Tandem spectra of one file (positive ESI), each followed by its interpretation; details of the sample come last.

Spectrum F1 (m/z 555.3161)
70.065 : 1000 <C4H8N+>, 116.070 : 115 <C5H10NO2+>, 120.080 : 165 <C8H10N+>, 169.133 : 525 <C9H17N2O+>, 172.112 : 55 <C12H14N+>, 197.128 : 222 <C10H17N2O2+>, 212.128 : 81 <C11H18NO3+>, 213.123 : 110 <C10H17N2O3+>, 229.154 : 52 <C11H21N2O3+>, 312.191 : 62 <C15H26N3O4+>, 331.201 : 296 <C19H27N2O3+>, 341.185 : 80 <C20H25N2O3+>, 359.195 : 406 <C20H27N2O4+>, 428.253 : 57 <C24H34N3O4+>, 456.248 : 51 <C25H34N3O5+ loss of C5H9NO>, 458.264 : 74 <C25H36N3O5+ loss of C5H7NO>, 527.322 : 207 <C29H43N4O5+ loss of CO>, 555.316 : 319 <C30H43N4O6+ (precursor)>
Annotation: Likely formula C30H42N4O6 ([M+H]+, ion C30H43N4O6+). Likely class: Peptidomimetics. Confidence 1.00. Retention 6.1 min.

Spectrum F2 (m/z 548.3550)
95.085 : 42 <C7H11+>, 192.063 : 1000 <C8H11NNaO3+>, 193.066 : 42, 210.073 : 304 <C8H13NNaO4+>, 339.288 : 139 <C21H39O3+>, 379.281 : 93 <C21H40NaO4+>, 447.271 : 67 <C24H40NaO6+>, 507.344 : 48, 548.354 : 340 <C29H51NNaO7+ (precursor)>
Annotation: Likely formula C29H51NO7 ([M+Na]+, ion C29H51NNaO7+). Confidence 0.94. Retention 8.7 min.

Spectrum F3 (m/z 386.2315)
60.045 : 91, 81.070 : 104 <C6H9+>, 84.044 : 110 <C4H6NO+>, 93.070 : 101 <C7H9+>, 95.085 : 135 <C7H11+>, 105.070 : 206 <C8H9+>, 107.085 : 141 <C8H11+>, 119.085 : 107 <C9H11+>, 121.101 : 82 <C9H13+>, 131.085 : 180 <C10H11+>, 145.101 : 232 <C11H13+>, 147.116 : 83 <C11H15+>, 149.132 : 86 <C11H17+>, 159.117 : 91 <C12H15+>, 170.117 : 240, 173.132 : 158 <C13H17+>, 178.086 : 132 <C10H12NO2+>, 187.148 : 1000 <C14H19+>, 188.055 : 129, 188.151 : 107, 191.179 : 97, 196.096 : 356 <C10H14NO3+>, 196.133 : 138, 214.107 : 466, 215.179 : 93, 368.220 : 134, 368.258 : 271, 386.230 : 307 <C23H32NO4+ (precursor)>
Annotation: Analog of Altersetin (CC=CC=CC1C=CC2CC(C)CCC2C1(C)C(O)=C1C(=O)C(C(C)O)N=C1O); mass difference -14.0157, -CH2. So [M+H]+ of C23H31NO4. The formula is firmer than the structure. Retention 6.9 min.

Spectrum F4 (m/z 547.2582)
55.935 : 91, 72.937 : 55, 90.947 : 71, 151.977 : 62, 165.971 : 40, 226.952 : 42, 255.066 : 49, 270.041 : 67, 276.080 : 65, 278.096 : 252 <C21H12N+>, 279.103 : 59, 288.052 : 82, 289.087 : 70, 303.103 : 52, 319.122 : 51 <C23H15N2+>, 328.111 : 58 <C25H14N+>, 330.126 : 178 <C25H16N+>, 331.129 : 43, 332.142 : 1000 <C25H18N+>, 333.149 : 295, 350.162 : 47, 351.161 : 310 <C25H21NO+•>, 373.169 : 149 <C27H21N2+>, 374.173 : 45, 475.200 : 84 <C31H27N2O3+ loss of C4H8O>, 529.247 : 105 <C35H33N2O3+ loss of H2O>
Annotation: Formula C35H34N2O4 ([M+H]+), rings plus double bonds: 20. No structure assigned. Retention 6.4 min.

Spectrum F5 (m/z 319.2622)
57.070 : 140 <C4H9+>, 69.070 : 123 <C5H9+>, 81.070 : 164 <C6H9+>, 95.085 : 349 <C7H11+>, 97.065 : 194 <C6H9O+>, 97.101 : 266 <C7H13+>, 107.085 : 182 <C8H11+>, 109.101 : 397 <C8H13+>, 119.085 : 160 <C9H11+>, 121.101 : 208 <C9H13+>, 123.080 : 119 <C8H11O+>, 123.117 : 131 <C9H15+>, 125.096 : 147 <C8H13O+>, 133.101 : 113 <C10H13+>, 135.117 : 144 <C10H15+>, 137.132 : 180 <C10H17+>, 147.116 : 117 <C11H15+>, 161.132 : 151 <C12H17+>, 163.148 : 126 <C12H19+>, 175.148 : 153 <C13H19+>, 177.163 : 109 <C13H21+>, 179.143 : 239 <C12H19O+>, 187.148 : 153 <C14H19+>, 221.153 : 128 <C14H21O2+ loss of C7H14>, 235.205 : 1000 <C16H27O+ loss of C5H8O>, 278.175 : 204, 301.252 : 191 <C21H33O+ loss of H2O>, 319.262 : 650 <C21H35O2+ (precursor)>
Annotation: Composition C21H35O2+; not identified further. Confidence 0.99. Retention 7.5 min.

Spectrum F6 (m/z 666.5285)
55.018 : 282 <C3H3O+>, 55.055 : 251 <C4H7+>, 57.070 : 179 <C4H9+>, 60.045 : 475, 67.054 : 446 <C5H7+>, 69.070 : 342 <C5H9+>, 81.070 : 488 <C6H9+>, 83.085 : 327 <C6H11+>, 93.070 : 255 <C7H9+>, 95.085 : 597 <C7H11+>, 97.101 : 303 <C7H13+>, 107.085 : 186 <C8H11+>, 109.101 : 388 <C8H13+>, 119.086 : 241 <C9H11+>, 121.101 : 257 <C9H13+>, 125.096 : 811 <C8H13O+>, 133.101 : 250 <C10H13+>, 135.117 : 192 <C10H15+>, 151.111 : 210 <C10H15O+>, 177.128 : 183 <C12H17O+>, 275.200 : 395 <C18H27O2+>, 293.213 : 292 <C21H27N+•>, 339.289 : 1000 <C21H39O3+>, 367.246 : 297 <C21H35O5+>, 451.115 : 399, 595.247 : 256, 631.491 : 443 <C39H67O6+ loss of H2O + NH3>, 647.614 : 230
Annotation: Composition C39H72NO7+; not identified further. Confidence 0.97. Retention 10.1 min.

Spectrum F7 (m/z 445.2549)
69.035 : 33, 95.088 : 32, 98.986 : 41, 129.057 : 41, 135.044 : 111 <C8H7O2+>, 155.013 : 126, 183.044 : 187 <C12H7O2+>, 195.063 : 378 <C8H12NaO4+>, 273.182 : 125 <C16H26NaO2+>, 285.184 : 72 <C19H25O2+>, 385.234 : 279 <C22H34NaO4+ loss of C2H4O2>, 386.237 : 43, 390.071 : 135, 413.229 : 772 <C23H34NaO5+ loss of CH4O>, 414.232 : 119, 427.100 : 456, 428.103 : 61, 445.254 : 1000 <C24H38NaO6+ (precursor)>
Annotation: Likely formula C24H38O6 ([M+Na]+, ion C24H38NaO6+). Confidence 0.99. Retention 6.8 min.

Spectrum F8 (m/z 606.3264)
70.065 : 1000 <C4H8N+>, 116.070 : 82 <C5H10NO2+>, 120.081 : 123 <C8H10N+>, 169.133 : 472 <C9H17N2O+>, 172.112 : 48 <C12H14N+>, 197.128 : 194 <C10H17N2O2+>, 213.123 : 104 <C10H17N2O3+>, 246.112 : 62 <C14H16NO3+>, 263.139 : 56 <C14H19N2O3+>, 268.133 : 46 <C17H18NO2+>, 271.180 : 47 <C17H23N2O+>, 312.191 : 44 <C15H26N3O4+>, 365.185 : 348 <C22H25N2O3+>, 366.188 : 46, 375.170 : 87 <C23H23N2O3+>, 393.180 : 425 <C23H25N2O4+>, 394.183 : 59, 462.237 : 78 <C27H32N3O4+>, 490.231 : 47 <C28H32N3O5+>, 492.249 : 111 <C28H34N3O5+>, 561.305 : 218 <C32H41N4O5+ loss of CH3NO>, 562.308 : 53, 589.301 : 641 <C33H41N4O6+ loss of NH3>, 590.304 : 130
Annotation: Likely formula C33H40N4O6 ([M+NH4]+, ion C33H44N5O6+). Likely class: Peptidomimetics. Confidence 0.97. Retention 6.2 min.
Candidates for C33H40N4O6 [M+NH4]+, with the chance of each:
  CC(C)C1NC(=O)C2CCCN2C(=O)C(Cc2ccccc2)NC(=O)C(Cc2ccccc2)OC(=O)C2CCCN2C1=O (in silico), p=22%
  other, p=78%

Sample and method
Sample origin: Alternaria
Acquired on: Q Exactive
Preparation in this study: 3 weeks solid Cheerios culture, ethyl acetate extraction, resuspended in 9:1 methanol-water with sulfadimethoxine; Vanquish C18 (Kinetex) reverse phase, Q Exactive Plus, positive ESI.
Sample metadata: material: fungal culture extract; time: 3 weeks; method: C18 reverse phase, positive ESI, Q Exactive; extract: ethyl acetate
Title: Chemical and Genetic Fungal Diversity
